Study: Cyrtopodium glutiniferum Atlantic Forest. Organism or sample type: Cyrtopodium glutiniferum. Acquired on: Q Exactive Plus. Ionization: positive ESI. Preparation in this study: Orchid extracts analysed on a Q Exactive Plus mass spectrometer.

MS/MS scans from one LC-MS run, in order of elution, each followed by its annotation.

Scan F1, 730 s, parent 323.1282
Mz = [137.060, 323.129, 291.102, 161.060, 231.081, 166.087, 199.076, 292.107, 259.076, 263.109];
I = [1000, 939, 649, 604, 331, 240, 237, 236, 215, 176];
Ion formula C20H19O4+; adduct and structure open.
Assigned peaks: m/z 323.129 precursor; m/z 291.102 C19H15O3+ loss of CH4O; m/z 263.109 C18H15O2+ loss of C2H4O2; m/z 231.081 C17H11O+ loss of C3H8O3; m/z 199.076 C13H11O2+ loss of C7H8O2; m/z 161.060 C10H9O2+ loss of C10H10O2; m/z 137.060 C8H9O2+ loss of C12H10O2

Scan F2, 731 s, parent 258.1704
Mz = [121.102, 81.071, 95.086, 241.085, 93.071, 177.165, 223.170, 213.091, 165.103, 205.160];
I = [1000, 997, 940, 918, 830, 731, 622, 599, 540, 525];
Ion formula C13H24NO4+; adduct and structure open.
Assigned peaks: m/z 121.102 C9H13+ loss of C4H11NO4; m/z 95.086 C7H11+ loss of C6H13NO4; m/z 93.071 C7H9+ loss of C6H15NO4; m/z 81.071 C6H9+ loss of C7H15NO4

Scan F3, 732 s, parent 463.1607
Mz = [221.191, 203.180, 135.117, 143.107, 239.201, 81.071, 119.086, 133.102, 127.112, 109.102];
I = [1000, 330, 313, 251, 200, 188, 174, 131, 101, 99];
Precursor ion composition C23H27O10+; no structure assigned.
Assigned peaks: m/z 203.180 C15H23+; m/z 143.107 C8H15O2+; m/z 135.117 C10H15+; m/z 133.102 C10H13+; m/z 127.112 C8H15O+; m/z 119.086 C9H11+; m/z 109.102 C8H13+; m/z 81.071 C6H9+

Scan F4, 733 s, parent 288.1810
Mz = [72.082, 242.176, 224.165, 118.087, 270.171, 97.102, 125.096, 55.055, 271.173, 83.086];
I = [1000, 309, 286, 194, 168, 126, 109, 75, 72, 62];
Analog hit: 3-hydroxynonanoyl valine | CCCCCCC(O)CC(=O)NC(C(=O)O)C(C)C | [M+H]+ | delta +13.9793 | +O -H2. So [M+H]+ of C14H25NO5. The link is tentative.
Assigned peaks: m/z 270.171 C14H24NO4+ loss of H2O; m/z 242.176 C13H24NO3+ loss of CH2O2; m/z 224.165 C13H22NO2+ loss of CH2O2 + H2O; m/z 125.096 C8H13O+ loss of C6H13NO4; m/z 118.087 C5H12NO2+ loss of C9H14O3; m/z 97.102 C7H13+ loss of C7H13NO5; m/z 72.082 C4H10N+; m/z 55.055 C4H7+

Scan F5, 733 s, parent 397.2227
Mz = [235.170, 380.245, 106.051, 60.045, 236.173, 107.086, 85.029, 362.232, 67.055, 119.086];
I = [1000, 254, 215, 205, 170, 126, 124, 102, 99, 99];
C21H33O7+; most likely C21H32O7 as [M+H]+. No structure assigned.
Assigned peaks: m/z 235.170 C15H23O2+ loss of C6H10O5; m/z 119.086 C9H11+; m/z 107.086 C8H11+; m/z 85.029 C4H5O2+; m/z 67.055 C5H7+

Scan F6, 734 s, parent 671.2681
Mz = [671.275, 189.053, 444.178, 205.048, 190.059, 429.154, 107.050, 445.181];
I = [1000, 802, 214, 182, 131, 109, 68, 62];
C33H44NaO13+; most likely C33H44O13 as [M+Na]+. No structure assigned.
Assigned peaks: m/z 671.275 precursor; m/z 444.178 C22H29NaO8+•; m/z 429.154 C21H26NaO8+; m/z 205.048 C9H10NaO4+; m/z 189.053 C9H10NaO3+; m/z 107.050 C7H7O+

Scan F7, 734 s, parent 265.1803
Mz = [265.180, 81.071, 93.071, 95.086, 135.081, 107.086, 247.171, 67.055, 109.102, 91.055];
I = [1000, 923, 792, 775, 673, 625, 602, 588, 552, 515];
Ion formula C16H25O3+; adduct and structure open.
Assigned peaks: m/z 265.180 precursor; m/z 247.171 C16H23O2+ loss of H2O; m/z 135.081 C9H11O+ loss of C7H14O2; m/z 109.102 C8H13+ loss of C8H12O3; m/z 107.086 C8H11+ loss of C8H14O3; m/z 95.086 C7H11+ loss of C9H14O3; m/z 93.071 C7H9+ loss of C9H16O3; m/z 91.055 C7H7+ loss of C9H18O3; m/z 81.071 C6H9+ loss of C10H16O3; m/z 67.055 C5H7+ loss of C11H18O3

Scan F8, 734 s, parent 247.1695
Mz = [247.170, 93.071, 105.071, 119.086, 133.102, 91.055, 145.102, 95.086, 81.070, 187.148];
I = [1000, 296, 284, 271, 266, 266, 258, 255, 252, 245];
Ion formula C16H23O2+; adduct and structure open. May be an in-source fragment of F7.
Assigned peaks: m/z 247.170 precursor; m/z 145.102 C11H13+ loss of C5H10O2; m/z 133.102 C10H13+ loss of C6H10O2; m/z 119.086 C9H11+ loss of C7H12O2; m/z 105.071 C8H9+ loss of C8H14O2; m/z 95.086 C7H11+ loss of C9H12O2; m/z 93.071 C7H9+ loss of C9H14O2; m/z 91.055 C7H7+ loss of C9H16O2; m/z 81.070 C6H9+ loss of C10H14O2

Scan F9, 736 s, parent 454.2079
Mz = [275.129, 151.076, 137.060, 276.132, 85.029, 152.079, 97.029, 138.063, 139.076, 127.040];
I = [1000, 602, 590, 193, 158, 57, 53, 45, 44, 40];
C22H32NO9+; most likely C22H28O9 as [M+NH4]+. No structure assigned.
Chance of each structure for C22H28O9 [M+NH4]+: COc1cc(O)cc(CCc2cc(OC)cc(OC3OC(CO)C(O)C(O)C3O)c2)c1 0.09; COc1cc(CCc2cccc(O)c2OC)cc(OC2OC(CO)C(O)C(O)C2O)c1 (in silico) 0.04; not listed 0.87
Assigned peaks: m/z 275.129 C16H19O4+ loss of C6H13NO5; m/z 151.076 C9H11O2+; m/z 139.076 C8H11O2+; m/z 137.060 C8H9O2+; m/z 127.040 C6H7O3+; m/z 97.029 C5H5O2+; m/z 85.029 C4H5O2+

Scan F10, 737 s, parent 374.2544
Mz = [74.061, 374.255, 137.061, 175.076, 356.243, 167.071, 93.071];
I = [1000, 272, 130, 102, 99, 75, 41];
Ion formula probably C19H36NO6+.
Assigned peaks: m/z 374.255 precursor; m/z 175.076 C11H11O2+ loss of C8H25NO4; m/z 167.071 C9H11O3+; m/z 137.061 C8H9O2+; m/z 93.071 C7H9+; m/z 74.061 C3H8NO+

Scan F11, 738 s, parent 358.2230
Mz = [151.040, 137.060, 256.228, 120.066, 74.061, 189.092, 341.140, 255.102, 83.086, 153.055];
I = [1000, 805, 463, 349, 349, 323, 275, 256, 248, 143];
C18H32NO6+; most likely C18H31NO6 as [M+H]+. No structure assigned.
Assigned peaks: m/z 256.228 C15H30NO2+ loss of C3H2O4; m/z 189.092 C12H13O2+ loss of C6H19NO4; m/z 153.055 C8H9O3+; m/z 151.040 C8H7O3+; m/z 137.060 C8H9O2+; m/z 120.066 C4H10NO3+; m/z 83.086 C6H11+; m/z 74.061 C3H8NO+

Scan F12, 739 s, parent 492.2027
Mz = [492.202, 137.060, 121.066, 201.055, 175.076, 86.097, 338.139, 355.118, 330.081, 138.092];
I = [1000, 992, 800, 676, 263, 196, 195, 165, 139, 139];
Ion formula C28H30NO7+; adduct and structure open.
Assigned peaks: m/z 492.202 precursor; m/z 338.139 C20H20NO4+ loss of C8H10O3; m/z 201.055 C12H9O3+; m/z 175.076 C11H11O2+; m/z 138.092 C8H12NO+; m/z 137.060 C8H9O2+; m/z 121.066 C8H9O+; m/z 86.097 C5H12N+

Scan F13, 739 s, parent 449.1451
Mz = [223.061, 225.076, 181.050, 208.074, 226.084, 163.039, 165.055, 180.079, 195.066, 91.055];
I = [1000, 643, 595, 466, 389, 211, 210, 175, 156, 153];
Ion formula C22H25O10+; adduct and structure open.
Assigned peaks: m/z 225.076 C11H13O5+; m/z 223.061 C11H11O5+; m/z 208.074 C11H12O4+•; m/z 195.066 C10H11O4+; m/z 181.050 C9H9O4+; m/z 180.079 C10H12O3+•; m/z 165.055 C9H9O3+; m/z 163.039 C9H7O3+; m/z 91.055 C7H7+

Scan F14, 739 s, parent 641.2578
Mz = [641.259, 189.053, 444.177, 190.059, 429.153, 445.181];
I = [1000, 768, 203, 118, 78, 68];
C32H42NaO12+; most likely C32H42O12 as [M+Na]+. No structure assigned.
Chance of each structure for C32H42O12 [M+Na]+: COc1cc(C(O)C(CO)Oc2c(OC)cc(CC(CO)C(CO)Cc3cc(OC)c(O)c(OC)c3)cc2OC)ccc1O (in silico) 0.19; not listed 0.81
Assigned peaks: m/z 641.259 precursor; m/z 444.177 C22H29NaO8+•; m/z 429.153 C21H26NaO8+; m/z 189.053 C9H10NaO3+

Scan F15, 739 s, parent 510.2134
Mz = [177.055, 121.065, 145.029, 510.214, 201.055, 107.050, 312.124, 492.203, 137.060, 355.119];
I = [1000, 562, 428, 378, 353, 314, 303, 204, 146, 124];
Ion formula C28H32NO8+; adduct and structure open. Likely class: Lignan glycosides.
Assigned peaks: m/z 510.214 precursor; m/z 492.203 C28H30NO7+ loss of H2O; m/z 355.119 C20H19O6+ loss of C8H13NO2; m/z 312.124 C18H18NO4+ loss of C10H14O4; m/z 201.055 C12H9O3+; m/z 177.055 C10H9O3+; m/z 145.029 C9H5O2+; m/z 137.060 C8H9O2+; m/z 121.065 C8H9O+; m/z 107.050 C7H7O+

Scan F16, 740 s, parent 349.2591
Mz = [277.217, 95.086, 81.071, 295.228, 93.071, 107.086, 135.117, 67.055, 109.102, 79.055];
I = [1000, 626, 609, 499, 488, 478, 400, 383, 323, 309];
C18H37O6+; most likely C18H36O6 as [M+H]+. No structure assigned.
Chance of each structure for C18H36O6 [M+H]+: 9,10,12,13-Tetrahydroxyoctadecanoic acid, CCCCCC(O)C(O)CC(O)C(O)CCCCCCCC(=O)O 0.19; O=C(O)CCCCCCCC(O)CCC(O)C(O)CCCCCO (in silico) 0.05; not listed 0.76
Assigned peaks: m/z 295.228 C18H31O3+ loss of 3 H2O; m/z 277.217 C18H29O2+ loss of H8O4; m/z 135.117 C10H15+; m/z 109.102 C8H13+; m/z 107.086 C8H11+; m/z 95.086 C7H11+; m/z 93.071 C7H9+; m/z 81.071 C6H9+; m/z 79.055 C6H7+; m/z 67.055 C5H7+

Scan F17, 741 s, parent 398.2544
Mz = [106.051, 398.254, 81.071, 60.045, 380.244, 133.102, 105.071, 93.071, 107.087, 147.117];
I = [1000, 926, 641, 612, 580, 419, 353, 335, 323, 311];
Ion formula C21H36NO6+; adduct and structure open.
Assigned peaks: m/z 398.254 precursor; m/z 147.117 C11H15+; m/z 133.102 C10H13+; m/z 107.087 C8H11+; m/z 106.051 C3H8NO3+; m/z 105.071 C8H9+; m/z 93.071 C7H9+; m/z 81.071 C6H9+; m/z 60.045 C2H6NO+

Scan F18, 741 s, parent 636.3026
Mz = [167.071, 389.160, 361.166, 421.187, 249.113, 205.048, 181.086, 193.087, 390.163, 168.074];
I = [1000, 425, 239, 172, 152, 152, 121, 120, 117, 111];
C32H46NO12+; most likely C32H42O12 as [M+NH4]+. No structure assigned.
Chance of each structure for C32H42O12 [M+NH4]+: COc1cc(C(O)C(CO)Oc2c(OC)cc(CC(CO)C(CO)Cc3cc(OC)c(O)c(OC)c3)cc2OC)ccc1O (in silico) 0.10; not listed 0.90
Assigned peaks: m/z 421.187 C22H29O8+; m/z 361.166 C20H25O6+; m/z 249.113 C14H17O4+; m/z 193.087 C11H13O3+; m/z 181.086 C10H13O3+; m/z 167.071 C9H11O3+

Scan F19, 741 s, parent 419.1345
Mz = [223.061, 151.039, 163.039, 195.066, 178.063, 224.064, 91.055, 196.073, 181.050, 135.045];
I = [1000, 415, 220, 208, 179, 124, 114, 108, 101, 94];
Ion formula C21H23O9+; adduct and structure open.
Assigned peaks: m/z 223.061 C11H11O5+ loss of C10H12O4; m/z 196.073 C10H12O4+•; m/z 195.066 C10H11O4+; m/z 181.050 C9H9O4+; m/z 178.063 C10H10O3+•; m/z 163.039 C9H7O3+; m/z 151.039 C8H7O3+; m/z 135.045 C8H7O2+; m/z 91.055 C7H7+

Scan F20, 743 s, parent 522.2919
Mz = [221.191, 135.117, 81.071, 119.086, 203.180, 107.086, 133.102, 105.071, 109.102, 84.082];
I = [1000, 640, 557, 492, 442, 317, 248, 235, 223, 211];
Ion formula C24H44NO11+; adduct and structure open.
Assigned peaks: m/z 221.191 C15H25O+; m/z 203.180 C15H23+; m/z 135.117 C10H15+; m/z 133.102 C10H13+; m/z 119.086 C9H11+; m/z 109.102 C8H13+; m/z 107.086 C8H11+; m/z 105.071 C8H9+; m/z 81.071 C6H9+

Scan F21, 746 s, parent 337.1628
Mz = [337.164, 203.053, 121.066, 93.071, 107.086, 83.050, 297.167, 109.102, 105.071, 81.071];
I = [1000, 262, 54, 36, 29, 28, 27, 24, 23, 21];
C16H26NaO6+; most likely C16H26O6 as [M+Na]+. No structure assigned.
Assigned peaks: m/z 337.164 precursor; m/z 203.053 C6H12NaO6+ loss of C10H14; m/z 121.066 C8H9O+; m/z 109.102 C8H13+; m/z 107.086 C8H11+; m/z 105.071 C8H9+; m/z 93.071 C7H9+; m/z 83.050 C5H7O+; m/z 81.071 C6H9+

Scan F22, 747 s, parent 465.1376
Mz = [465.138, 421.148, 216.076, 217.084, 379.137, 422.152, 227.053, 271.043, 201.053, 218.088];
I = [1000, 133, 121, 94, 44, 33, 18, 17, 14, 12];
C20H26NaO11+; most likely C20H26O11 as [M+Na]+. No structure assigned.
Chance of each structure for C20H26O11 [M+Na]+: CC=Cc1cc(OC)c(OC2OC(COC(=O)CC(=O)O)C(O)C(O)C2O)c(OC)c1 (in silico) 0.18; not listed 0.82
Assigned peaks: m/z 465.138 precursor; m/z 421.148 C19H26NaO9+ loss of CO2; m/z 379.137 C17H24NaO8+ loss of C3H2O3; m/z 271.043 C9H12NaO8+ loss of C11H14O3; m/z 227.053 C8H12NaO6+; m/z 217.084 C11H14NaO3+; m/z 216.076 C11H13NaO3+•; m/z 201.053 C10H10NaO3+

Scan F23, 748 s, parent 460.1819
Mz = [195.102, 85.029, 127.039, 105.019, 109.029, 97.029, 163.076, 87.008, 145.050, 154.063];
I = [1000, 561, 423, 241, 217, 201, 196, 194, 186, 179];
C20H30NO11+; most likely C20H26O11 as [M+NH4]+. No structure assigned.
Chance of each structure for C20H26O11 [M+NH4]+: C=CCc1cc(OC)c(OC2OC(COC(=O)CC(=O)O)C(O)C(O)C2O)c(OC)c1 (in silico) 0.11; not listed 0.89
Assigned peaks: m/z 195.102 C11H15O3+; m/z 163.076 C10H11O2+; m/z 154.063 C8H10O3+•; m/z 145.050 C6H9O4+; m/z 127.039 C6H7O3+; m/z 109.029 C6H5O2+; m/z 105.019 C3H5O4+; m/z 97.029 C5H5O2+; m/z 87.008 C3H3O3+; m/z 85.029 C4H5O2+

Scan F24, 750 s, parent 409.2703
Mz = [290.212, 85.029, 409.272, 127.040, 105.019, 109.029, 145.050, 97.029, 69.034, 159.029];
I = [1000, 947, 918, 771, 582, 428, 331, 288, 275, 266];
C22H37N2O5+; most likely C22H36N2O5 as [M+H]+. No structure assigned.
Assigned peaks: m/z 409.272 precursor; m/z 290.212 C18H28NO2+ loss of C4H9NO3; m/z 159.029 C6H7O5+; m/z 145.050 C6H9O4+; m/z 127.040 C6H7O3+; m/z 109.029 C6H5O2+; m/z 105.019 C3H5O4+; m/z 97.029 C5H5O2+; m/z 85.029 C4H5O2+; m/z 69.034 C4H5O+

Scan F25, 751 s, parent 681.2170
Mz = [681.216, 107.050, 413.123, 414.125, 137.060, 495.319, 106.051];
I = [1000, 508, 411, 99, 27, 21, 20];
C33H38NaO14+; most likely C33H38O14 as [M+Na]+. No structure assigned.
Assigned peaks: m/z 681.216 precursor; m/z 413.123 C20H22NaO8+; m/z 137.060 C8H9O2+; m/z 107.050 C7H7O+

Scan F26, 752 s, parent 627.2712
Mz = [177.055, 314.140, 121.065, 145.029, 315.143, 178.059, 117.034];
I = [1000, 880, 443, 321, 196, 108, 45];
Ion formula C36H39N2O8+; adduct and structure open.
Assigned peaks: m/z 314.140 C18H20NO4+; m/z 177.055 C10H9O3+; m/z 145.029 C9H5O2+; m/z 121.065 C8H9O+; m/z 117.034 C8H5O+

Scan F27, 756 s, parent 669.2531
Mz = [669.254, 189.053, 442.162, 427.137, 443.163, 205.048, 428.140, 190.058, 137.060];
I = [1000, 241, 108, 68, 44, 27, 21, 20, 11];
C33H42NaO13+; most likely C33H42O13 as [M+Na]+. No structure assigned.
Chance of each structure for C33H42O13 [M+Na]+: COc1cc(CC2COC(c3cc(OC)c(OC(CO)C(O)c4cc(OC)c(O)c(OC)c4)c(OC)c3)C2CO)cc(OC)c1O (in silico) 0.13; not listed 0.87
Assigned peaks: m/z 669.254 precursor; m/z 442.162 C22H27NaO8+•; m/z 205.048 C9H10NaO4+; m/z 189.053 C9H10NaO3+; m/z 137.060 C8H9O2+

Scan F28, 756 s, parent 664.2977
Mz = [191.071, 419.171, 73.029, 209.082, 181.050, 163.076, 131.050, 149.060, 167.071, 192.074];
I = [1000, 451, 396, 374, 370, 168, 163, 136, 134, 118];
C33H46NO13+; most likely C33H42O13 as [M+NH4]+. No structure assigned.
Assigned peaks: m/z 419.171 C22H27O8+; m/z 209.082 C11H13O4+; m/z 191.071 C11H11O3+; m/z 181.050 C9H9O4+; m/z 167.071 C9H11O3+; m/z 163.076 C10H11O2+; m/z 149.060 C9H9O2+; m/z 131.050 C9H7O+; m/z 73.029 C3H5O2+

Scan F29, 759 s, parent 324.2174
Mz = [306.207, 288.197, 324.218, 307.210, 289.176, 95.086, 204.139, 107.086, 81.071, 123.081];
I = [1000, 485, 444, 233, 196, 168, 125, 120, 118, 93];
Ion formula C18H30NO4+; adduct and structure open.
Assigned peaks: m/z 324.218 precursor; m/z 306.207 C18H28NO3+ loss of H2O; m/z 288.197 C18H26NO2+ loss of 2 H2O; m/z 204.139 C13H18NO+ loss of C5H12O3; m/z 123.081 C8H11O+; m/z 107.086 C8H11+; m/z 95.086 C7H11+; m/z 81.071 C6H9+

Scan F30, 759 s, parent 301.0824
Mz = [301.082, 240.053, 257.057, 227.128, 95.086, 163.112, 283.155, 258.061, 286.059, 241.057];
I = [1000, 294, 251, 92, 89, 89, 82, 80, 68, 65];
C15H13N2O5+; most likely C15H12N2O5 as [M+H]+. No structure assigned.
Chance of each structure for C15H12N2O5 [M+H]+: COc1cc2nc3ccc(C(=O)O)cn3c(=O)c2cc1OC 0.10; not listed 0.90
Assigned peaks: m/z 301.082 precursor; m/z 286.059 C14H10N2O5+•; m/z 257.057 C13H9N2O4+ loss of C2H4O; m/z 240.053 C13H8N2O3+•

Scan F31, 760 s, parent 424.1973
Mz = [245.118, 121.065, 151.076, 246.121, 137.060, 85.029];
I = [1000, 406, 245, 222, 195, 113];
C21H30NO8+; most likely C21H26O8 as [M+NH4]+. No structure assigned.
Assigned peaks: m/z 245.118 C15H17O3+ loss of C6H13NO5; m/z 151.076 C9H11O2+; m/z 137.060 C8H9O2+; m/z 121.065 C8H9O+; m/z 85.029 C4H5O2+

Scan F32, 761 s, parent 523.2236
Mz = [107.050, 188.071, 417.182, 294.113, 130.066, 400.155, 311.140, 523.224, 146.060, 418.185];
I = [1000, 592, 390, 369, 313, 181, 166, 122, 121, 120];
C32H31N2O5+; most likely C32H30N2O5 as [M+H]+. No structure assigned.
Assigned peaks: m/z 523.224 precursor; m/z 417.182 C25H25N2O4+ loss of C7H6O; m/z 400.155 C25H22NO4+ loss of C7H9NO; m/z 311.140 C18H19N2O3+; m/z 294.113 C18H16NO3+; m/z 188.071 C11H10NO2+; m/z 146.060 C9H8NO+; m/z 130.066 C9H8N+; m/z 107.050 C7H7O+

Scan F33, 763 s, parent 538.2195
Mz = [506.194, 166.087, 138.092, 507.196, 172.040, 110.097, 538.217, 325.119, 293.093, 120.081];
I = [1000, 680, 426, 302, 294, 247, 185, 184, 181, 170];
C28H32N3O8+; most likely C28H31N3O8 as [M+H]+. No structure assigned.
Assigned peaks: m/z 538.217 precursor; m/z 506.194 C27H28N3O7+ loss of CH4O; m/z 293.093 C17H13N2O3+; m/z 172.040 C10H6NO2+; m/z 166.087 C9H12NO2+; m/z 138.092 C8H12NO+; m/z 120.081 C8H10N+; m/z 110.097 C7H12N+

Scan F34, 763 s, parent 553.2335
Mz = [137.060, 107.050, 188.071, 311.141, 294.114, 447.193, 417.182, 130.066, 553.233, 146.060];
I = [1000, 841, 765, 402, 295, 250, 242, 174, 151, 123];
C33H33N2O6+; most likely C33H32N2O6 as [M+H]+. No structure assigned.
Assigned peaks: m/z 553.233 precursor; m/z 447.193 C26H27N2O5+ loss of C7H6O; m/z 417.182 C25H25N2O4+ loss of C8H8O2; m/z 311.141 C18H19N2O3+; m/z 294.114 C18H16NO3+; m/z 188.071 C11H10NO2+; m/z 146.060 C9H8NO+; m/z 137.060 C8H9O2+; m/z 130.066 C9H8N+; m/z 107.050 C7H7O+

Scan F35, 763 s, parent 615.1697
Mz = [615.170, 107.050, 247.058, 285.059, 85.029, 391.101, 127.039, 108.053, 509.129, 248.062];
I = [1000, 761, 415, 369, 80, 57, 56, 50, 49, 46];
C28H32NaO14+; most likely C28H32O14 as [M+Na]+. No structure assigned.
Assigned peaks: m/z 615.170 precursor; m/z 509.129 C21H26NaO13+ loss of C7H6O; m/z 391.101 C17H20NaO9+; m/z 285.059 C10H14NaO8+; m/z 247.058 C11H12NaO5+; m/z 127.039 C6H7O3+; m/z 107.050 C7H7O+; m/z 85.029 C4H5O2+

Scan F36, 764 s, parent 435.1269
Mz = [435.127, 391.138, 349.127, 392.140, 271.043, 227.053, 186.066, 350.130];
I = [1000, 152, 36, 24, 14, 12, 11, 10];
C19H24NaO10+; most likely C19H24O10 as [M+Na]+. No structure assigned.
Chance of each structure for C19H24O10 [M+Na]+: C=CCc1ccc(OC2OC(COC(=O)CC(=O)O)C(O)C(O)C2O)c(OC)c1 0.45; not listed 0.55
Assigned peaks: m/z 435.127 precursor; m/z 391.138 C18H24NaO8+ loss of CO2; m/z 349.127 C16H22NaO7+ loss of C3H2O3; m/z 271.043 C9H12NaO8+ loss of C10H12O2

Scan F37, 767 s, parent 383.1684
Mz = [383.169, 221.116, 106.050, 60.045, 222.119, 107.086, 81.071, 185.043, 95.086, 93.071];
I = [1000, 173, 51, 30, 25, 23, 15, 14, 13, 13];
C17H28NaO8+; most likely C17H28O8 as [M+Na]+. No structure assigned.
Assigned peaks: m/z 383.169 precursor; m/z 221.116 C11H18NaO3+ loss of C6H10O5; m/z 185.043 C6H10NaO5+ loss of C11H18O3; m/z 107.086 C8H11+; m/z 95.086 C7H11+; m/z 93.071 C7H9+; m/z 81.071 C6H9+

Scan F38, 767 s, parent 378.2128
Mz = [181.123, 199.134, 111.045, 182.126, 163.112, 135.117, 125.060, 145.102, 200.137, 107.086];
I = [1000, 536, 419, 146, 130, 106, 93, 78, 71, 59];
C17H32NO8+; most likely C17H28O8 as [M+NH4]+. No structure assigned.
Assigned peaks: m/z 199.134 C11H19O3+ loss of C6H13NO5; m/z 181.123 C11H17O2+ loss of C6H15NO6; m/z 163.112 C11H15O+; m/z 145.102 C11H13+; m/z 135.117 C10H15+; m/z 125.060 C7H9O2+; m/z 111.045 C6H7O2+; m/z 107.086 C8H11+
